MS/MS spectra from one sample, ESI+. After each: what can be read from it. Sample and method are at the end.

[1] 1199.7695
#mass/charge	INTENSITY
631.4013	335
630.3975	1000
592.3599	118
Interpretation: Unknown. Eluted at 11.6 min.

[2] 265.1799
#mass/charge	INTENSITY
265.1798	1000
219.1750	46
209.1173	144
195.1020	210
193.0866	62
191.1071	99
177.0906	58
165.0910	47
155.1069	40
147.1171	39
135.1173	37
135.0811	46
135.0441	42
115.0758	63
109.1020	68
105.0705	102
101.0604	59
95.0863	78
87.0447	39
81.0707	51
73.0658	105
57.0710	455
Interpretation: Composition C16H25O3+; not identified further. Eluted at 11.7 min.
Peak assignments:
  57.0710 C4H9+
  73.0658 C4H9O+
  81.0707 C6H9+
  87.0447 C4H7O2+
  95.0863 C7H11+
  101.0604 C5H9O2+
  105.0705 C8H9+
  109.1020 C8H13+
  115.0758 C6H11O2+
  135.0441 C8H7O2+
  135.0811 C9H11O+
  135.1173 C10H15+
  147.1171 C11H15+
  155.1069 C9H15O2+
  165.0910 C10H13O2+
  177.0906 C11H13O2+
  191.1071 C12H15O2+
  193.0866 C11H13O3+
  195.1020 C11H15O3+
  209.1173 C12H17O3+
  219.1750 C15H23O+
  265.1798 C16H25O3+ precursor

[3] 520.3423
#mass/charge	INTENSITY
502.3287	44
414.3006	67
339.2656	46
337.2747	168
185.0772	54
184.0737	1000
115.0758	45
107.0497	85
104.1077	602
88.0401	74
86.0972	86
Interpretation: LPC 18:2, C26H50NO7P, [M+H]+; lysophosphatidylcholine by its class-specific fragments. Eluted at 11.7 min.
Peak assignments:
  86.0972 C5H12N+
  88.0401 C3H6NO2+
  104.1077 C5H14NO+
  107.0497 C7H7O+
  115.0758 C6H11O2+
  184.0737 C5H15NO4P+
  337.2747 C21H37O3+
  339.2656 C17H40O4P+
  502.3287 C26H49NO6P+

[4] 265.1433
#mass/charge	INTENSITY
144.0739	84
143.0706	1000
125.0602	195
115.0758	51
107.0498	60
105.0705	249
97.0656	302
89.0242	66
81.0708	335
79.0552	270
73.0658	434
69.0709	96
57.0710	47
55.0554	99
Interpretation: Ion C15H21O4+, likely [M+H]+ of C15H20O4; structure open. Eluted at 11.7 min.
Peak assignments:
  55.0554 C4H7+
  57.0710 C4H9+
  69.0709 C5H9+
  73.0658 C4H9O+
  79.0552 C6H7+
  81.0708 C6H9+
  89.0242 C3H5O3+
  97.0656 C6H9O+
  105.0705 C8H9+
  107.0498 C7H7O+
  115.0758 C6H11O2+
  125.0602 C7H9O2+

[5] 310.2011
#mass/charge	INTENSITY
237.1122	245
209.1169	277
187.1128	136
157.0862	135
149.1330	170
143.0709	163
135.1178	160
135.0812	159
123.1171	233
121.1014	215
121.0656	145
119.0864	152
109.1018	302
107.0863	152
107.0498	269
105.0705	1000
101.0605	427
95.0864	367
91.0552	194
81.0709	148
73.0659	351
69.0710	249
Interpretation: Ion C17H28NO4+, likely [M+NH4]+ of C17H24O4; structure open. Eluted at 11.7 min.
Peak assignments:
  69.0710 C5H9+
  73.0659 C4H9O+
  81.0709 C6H9+
  91.0552 C7H7+
  95.0864 C7H11+
  101.0605 C5H9O2+
  105.0705 C8H9+
  107.0498 C7H7O+
  107.0863 C8H11+
  109.1018 C8H13+
  119.0864 C9H11+
  121.0656 C8H9O+
  121.1014 C9H13+
  123.1171 C9H15+
  135.0812 C9H11O+
  135.1178 C10H15+
  149.1330 C11H17+
  157.0862 C8H13O3+
  209.1169 C12H17O3+
  237.1122 C13H17O4+

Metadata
Organism: Fusarium fujikuroi
MS platform: Q Exactive
Study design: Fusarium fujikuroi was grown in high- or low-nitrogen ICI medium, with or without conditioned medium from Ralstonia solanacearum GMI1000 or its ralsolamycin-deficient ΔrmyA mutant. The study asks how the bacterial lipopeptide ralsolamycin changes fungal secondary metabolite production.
Medium: high-nitrogen ICI medium (60 mM NH4NO3)
Material: culture extract
Treatment: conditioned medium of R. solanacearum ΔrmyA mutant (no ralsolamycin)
Data set: Fusarium
MassIVE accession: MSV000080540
